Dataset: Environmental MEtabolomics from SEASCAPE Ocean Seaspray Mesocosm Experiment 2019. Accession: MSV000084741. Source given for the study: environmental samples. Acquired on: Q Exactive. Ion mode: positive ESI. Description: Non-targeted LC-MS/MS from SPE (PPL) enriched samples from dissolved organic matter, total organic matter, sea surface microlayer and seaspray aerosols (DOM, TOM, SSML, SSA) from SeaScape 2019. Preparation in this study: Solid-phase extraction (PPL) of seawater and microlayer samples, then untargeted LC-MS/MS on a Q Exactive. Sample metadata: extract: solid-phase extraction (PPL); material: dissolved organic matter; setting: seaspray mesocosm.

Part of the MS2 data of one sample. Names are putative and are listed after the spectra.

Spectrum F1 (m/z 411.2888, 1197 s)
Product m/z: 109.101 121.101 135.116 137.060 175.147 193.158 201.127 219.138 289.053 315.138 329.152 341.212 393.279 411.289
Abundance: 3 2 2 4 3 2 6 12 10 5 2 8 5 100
ion: [C8H13+] [C9H13+] [C10H15+] [C8H9O2+] [C13H19+] [C13H21O+] [C14H17O+] [C14H19O2+] - - - - [C27H37O2+] [C27H39O3+ (precursor)]
Spectrum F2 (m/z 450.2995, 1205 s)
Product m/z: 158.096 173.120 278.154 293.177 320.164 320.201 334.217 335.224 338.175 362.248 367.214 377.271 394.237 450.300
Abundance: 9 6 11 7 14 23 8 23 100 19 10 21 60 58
ion: [C11H12N+] - [C19H20NO+] - [C21H22NO2+] [C22H26NO+] [C23H28NO+] [C23H29NO+•] [C21H24NO3+] [C25H32NO+] [C23H29NO3+•] [C26H35NO+•] [C25H32NO3+] [C29H40NO3+ (precursor)]
Spectrum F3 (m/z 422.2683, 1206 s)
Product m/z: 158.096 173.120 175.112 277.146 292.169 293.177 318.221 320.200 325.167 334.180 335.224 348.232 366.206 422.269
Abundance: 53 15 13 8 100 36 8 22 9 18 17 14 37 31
ion: [C11H12N+] [C12H15N+•] [C12H15O+] - [C20H22NO+] [C20H23NO+•] [C23H28N+] [C22H26NO+] - [C22H24NO2+] [C23H29NO+•] [C24H30NO+] [C23H28NO3+] [C27H36NO3+ (precursor)]
Spectrum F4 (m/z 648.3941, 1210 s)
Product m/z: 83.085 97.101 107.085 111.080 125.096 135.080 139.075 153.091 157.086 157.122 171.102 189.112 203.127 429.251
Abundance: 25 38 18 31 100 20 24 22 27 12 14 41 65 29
ion: [C6H11+] [C7H13+] [C8H11+] [C7H11O+] [C8H13O+] [C9H11O+] [C8H11O2+] [C9H13O2+] [C8H13O3+] [C9H17O2+] [C9H15O3+] [C9H17O4+] [C10H19O4+] -
Spectrum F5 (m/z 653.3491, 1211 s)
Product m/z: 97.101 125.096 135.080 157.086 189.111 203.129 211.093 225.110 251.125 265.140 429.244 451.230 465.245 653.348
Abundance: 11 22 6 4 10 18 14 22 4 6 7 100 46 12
ion: [C7H13+] [C8H13O+] [C9H11O+] - [C9H17O4+] - [C9H16NaO4+] [C10H18NaO4+] - [C13H22NaO4+] [C20H38NaO8+] [C22H36NaO8+] [C23H38NaO8+] [C32H54NaO12+ (precursor)]
Spectrum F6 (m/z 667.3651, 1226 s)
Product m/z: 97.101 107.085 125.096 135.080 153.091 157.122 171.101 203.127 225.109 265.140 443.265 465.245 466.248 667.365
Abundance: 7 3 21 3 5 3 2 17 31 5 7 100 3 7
ion: [C7H13+] - [C8H13O+] - [C9H13O2+] - - [C10H19O4+] [C10H18NaO4+] [C13H22NaO4+] - [C23H38NaO8+] - [C33H56NaO12+ (precursor)]
Spectrum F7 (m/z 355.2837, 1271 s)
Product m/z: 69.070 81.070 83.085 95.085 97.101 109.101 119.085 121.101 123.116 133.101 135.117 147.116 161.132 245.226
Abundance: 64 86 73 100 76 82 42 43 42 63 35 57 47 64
ion: [C5H9+] [C6H9+] [C6H11+] [C7H11+] [C7H13+] [C8H13+] [C9H11+] [C9H13+] [C9H15+] [C10H13+] [C10H15+] [C11H15+] [C12H17+] [C18H29+]
Spectrum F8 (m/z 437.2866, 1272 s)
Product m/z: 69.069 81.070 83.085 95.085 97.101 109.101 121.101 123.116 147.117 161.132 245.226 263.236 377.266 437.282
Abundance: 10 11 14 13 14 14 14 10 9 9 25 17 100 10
ion: [C5H9+] [C6H9+] [C6H11+] [C7H11+] [C7H13+] [C8H13+] [C9H13+] [C9H15+] [C11H15+] [C12H17+] [C18H29+] [C18H31O+] [C21H38NaO4+] [C23H42NaO6+ (precursor)]

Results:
F1 (411.2888): Ion formula C27H39O3+; adduct and structure open.
F2 (450.2995): Likely formula C29H39NO3 ([M+H]+, ion C29H40NO3+).
F3 (422.2683): Likely formula C27H35NO3 ([M+H]+, ion C27H36NO3+).
F4 (648.3941): Likely formula C32H54O12 ([M+NH4]+, ion C32H58NO12+). (p = 0.98)
F5 (653.3491): Likely formula C32H54O12 ([M+Na]+, ion C32H54NaO12+). (p = 0.96)
F6 (667.3651): Likely formula C33H56O12 ([M+Na]+, ion C33H56NaO12+).
Possible structures for C33H56O12 [M+Na]+ (probability): COC(=O)CCCCCCCC(=O)OCC(COC(=O)CCCCCCCC(=O)OC)OC(=O)CCCCCCCC(=O)OC (in silico) 0.20 | other 0.80
F7 (355.2837): Ion formula C21H39O4+; adduct and structure open.
F8 (437.2866): Likely formula C23H42O6 ([M+Na]+, ion C23H42NaO6+).
